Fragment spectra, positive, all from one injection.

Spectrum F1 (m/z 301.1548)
301.1545 20 precursor
273.1602 3 C16H21N2O2+ (CO lost)
210.1003 5
200.1072 1
181.0976 2
176.1070 100 C11H14NO+
163.1243 1
158.0965 7
133.0316 1
131.0495 5 C9H7O+
121.0649 3
110.0963 1
98.0599 1 C5H8NO+
91.0547 1
86.0967 3 C5H12N+
74.0968 2
72.0809 1 C4H10N+
70.0658 13 C4H8N+
Annotation: Level 3: related to the [M+H-H2O]+ ion of Prolylyphenylalanine, O=C(O)C(Cc1ccccc1)N=C(O)C1CCCN1, with +C3H4O (+56.0262 Da). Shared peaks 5, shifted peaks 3. Ion formula C17H21N2O3+. Treat the relationship as a lead only. Eluted at 134 s.

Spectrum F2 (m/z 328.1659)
328.1661 100 precursor
310.1549 39 C18H20N3O2+ (H2O lost)
305.0348 12
292.1445 54 C18H18N3O+ (2 H2O lost)
274.1337 12 C18H16N3+ (3 H2O lost)
266.1289 8 C16H16N3O+ (C2H6O2 lost)
264.1498 14 C17H18N3+ (CH2O2 + H2O lost)
250.1345 35 C16H16N3+ (C2H6O3 lost)
238.1338 6 C15H16N3+ (C3H6O3 lost)
222.1241 18 C11H16N3O2+
193.0973 12 C10H13N2O2+
175.0869 19 C10H11N2O+
169.0757 11 C11H9N2+
167.1179 18 C9H15N2O+
147.0923 13 C9H11N2+
130.0657 22 C9H8N+
106.0655 7 C7H8N+
74.0972 8 C4H12N+
Annotation: Likely formula C18H21N3O3 ([M+H]+, ion C18H22N3O3+). Eluted at 138 s.

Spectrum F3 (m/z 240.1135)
240.1134 100 precursor
225.0901 1
222.1276 1
222.1029 1 C14H12N3+ (H2O lost)
212.1190 3 C13H14N3+ (CO lost)
211.1107 1
205.0764 1 C14H9N2+ (H2O + NH3 lost)
199.0873 1
195.0916 1 C13H11N2+ (CH3NO lost)
184.0867 1 C11H10N3+ (C3H4O lost)
171.0918 5 C11H11N2+ (C3H3NO lost)
157.0763 3 C10H9N2+ (C4H5NO lost)
154.0654 2 C11H8N+ (C3H6N2O lost)
144.0811 1 C10H10N+ (C4H4N2O lost)
130.0657 1
105.0704 20 C8H9+
60.0302 1
60.0267 1
Annotation: Best ion formula, uncertain: C14H14N3O+. Eluted at 140 s.

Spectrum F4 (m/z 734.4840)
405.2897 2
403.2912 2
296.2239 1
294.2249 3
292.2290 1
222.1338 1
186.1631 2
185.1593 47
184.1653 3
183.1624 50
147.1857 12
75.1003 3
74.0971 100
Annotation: Unknown. Eluted at 147 s.

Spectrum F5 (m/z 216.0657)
198.0889 1
198.0551 60 C12H8NO2+ (H2O lost)
198.0337 1
188.1257 3
172.1118 1
170.0947 1
170.0602 100 C11H8NO+ (CH2O2 lost)
155.0849 1
151.9381 4
142.0653 85 C10H8N+ (C2H2O3 lost)
140.0900 1
139.0857 2
115.0545 6 C9H7+
105.0337 1
91.0545 1
Annotation: Likely formula C12H9NO3 ([M+H]+, ion C12H10NO3+). Eluted at 147 s.

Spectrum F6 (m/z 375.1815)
375.1819 100 precursor
358.1548 16 C22H20N3O2+ (NH3 lost)
347.1868 3 C21H23N4O+ (CO lost)
325.1133 2
256.1082 4 C14H14N3O2+
228.1131 5 C13H14N3O+
224.7381 3
200.1182 14 C12H14N3+
189.1023 9 C11H13N2O+
185.1082 3 C12H13N2+
184.0996 2
183.0920 19 C12H11N2+
171.0919 74 C11H11N2+
159.0919 38 C10H11N2+
158.0842 4
120.0813 7 C8H10N+
91.0548 4 C7H7+
74.0971 9 C4H12N+
Annotation: Likely formula C22H22N4O2 ([M+H]+, ion C22H23N4O2+). Eluted at 151 s.

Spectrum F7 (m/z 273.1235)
273.1240 63 precursor
255.1491 9
255.1134 29 C15H15N2O2+ (H2O lost)
237.1387 3
227.1181 100 C14H15N2O+ (CH2O2 lost)
214.1096 1
213.1026 3
213.0657 7 C12H9N2O2+ (C3H8O lost)
201.1023 21 C12H13N2O+ (C3H4O2 lost)
200.0948 1
199.1231 3
158.0607 1
144.0441 1
Annotation: Likely formula C15H16N2O3 ([M+H]+, ion C15H17N2O3+). Eluted at 153 s.

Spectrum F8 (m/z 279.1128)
279.1160 17 precursor
262.0862 8 C17H12NO2+ (NH3 lost)
261.0779 3
244.0741 2
237.1028 3
234.0919 6 C16H12NO+ (CH3NO lost)
229.0617 3
223.1449 2
192.1136 3
183.0564 3
155.0603 2
149.1076 6
146.0602 32 C9H8NO+
144.0809 14 C10H10N+
120.0812 5 C8H10N+
106.0656 100 C7H8N+
86.0966 2
79.0549 2
Annotation: Likely formula C17H14N2O2 ([M+H]+, ion C17H15N2O2+). Eluted at 155 s.

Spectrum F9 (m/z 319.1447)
319.1447 100 precursor
301.0957 3
287.0497 8
273.1386 36 C19H17N2+ (CH2O2 lost)
195.0922 4 C13H11N2+
183.0921 6 C12H11N2+
182.0839 27 C12H10N2+•
170.0836 3
169.0761 4 C11H9N2+
156.0807 9 C11H10N+
154.0651 24 C11H8N+
144.0810 5 C10H10N+
130.0650 7 C9H8N+
129.0699 5 C10H9+
120.0808 3 C8H10N+
118.0655 6 C8H8N+
91.0548 11 C7H7+
74.0968 5
Annotation: Ion formula C20H19N2O2+; adduct and structure open. Eluted at 165 s.

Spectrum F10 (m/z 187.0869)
187.0868 81 precursor
172.0995 6
171.0922 1
170.0602 100 C11H8NO+ (NH3 lost)
169.0762 1
160.1124 1
160.0757 1
159.0919 26 C10H11N2+ (CO lost)
158.0840 2
158.0607 1 C10H8NO+ (CH3N lost)
144.0809 68 C10H10N+ (HNCO lost)
142.0653 9 C10H8N+ (CH3NO lost)
132.0811 8 C9H10N+ (C2HNO lost)
130.0651 2 C9H8N+ (C2H3NO lost)
118.9673 1
117.0695 2
115.0547 3
55.9347 2
Annotation: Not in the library, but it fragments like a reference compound (c1coc(CNCCc2c[nH]c3ccccc23)c1) offset by -54.0470 = -C4H6. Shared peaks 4, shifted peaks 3. Likely C11H10N2O, observed as [M+H]+. The scaffold is a hypothesis. Eluted at 166 s.

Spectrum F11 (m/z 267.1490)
267.1500 12 precursor
239.0832 2
229.0614 2
222.1280 43 C16H16N+ (CH3NO lost)
207.1126 2
205.1020 5 C16H13+ (CH6N2O lost)
190.9612 1
183.0542 2
144.0448 2
140.0902 1
131.0731 9
130.0653 32 C9H8N+
120.0811 100 C8H10N+
106.0655 2
105.0699 2
103.0551 2
91.0550 3
70.0660 2
Annotation: Ion formula C17H19N2O+; adduct and structure open. Eluted at 168 s.

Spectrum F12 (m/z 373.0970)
273.0684 4
201.0662 34
200.0821 10 C11H10N3O+
175.0868 27 C10H11N2O+
158.0602 16 C10H8NO+
157.0763 39 C10H9N2+
156.0116 100 C6H6NO2S+
144.0445 29 C9H6NO+
130.0654 10 C9H8N+
118.0655 28 C8H8N+
110.0600 4
108.0449 44 C6H6NO+
101.0352 6 C3H5N2O2+
92.0501 11 C6H6N+
74.0971 5
73.0404 4 C2H5N2O+
68.0502 8 C4H6N+
65.0392 3
Annotation: Likely formula C17H16N4O4S ([M+H]+, ion C17H17N4O4S+). Eluted at 174 s.

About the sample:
Sample origin: Bacillus subtilis
Treatment: asulam
Dataset: ChemProp2-Xenobiotic Metabolism
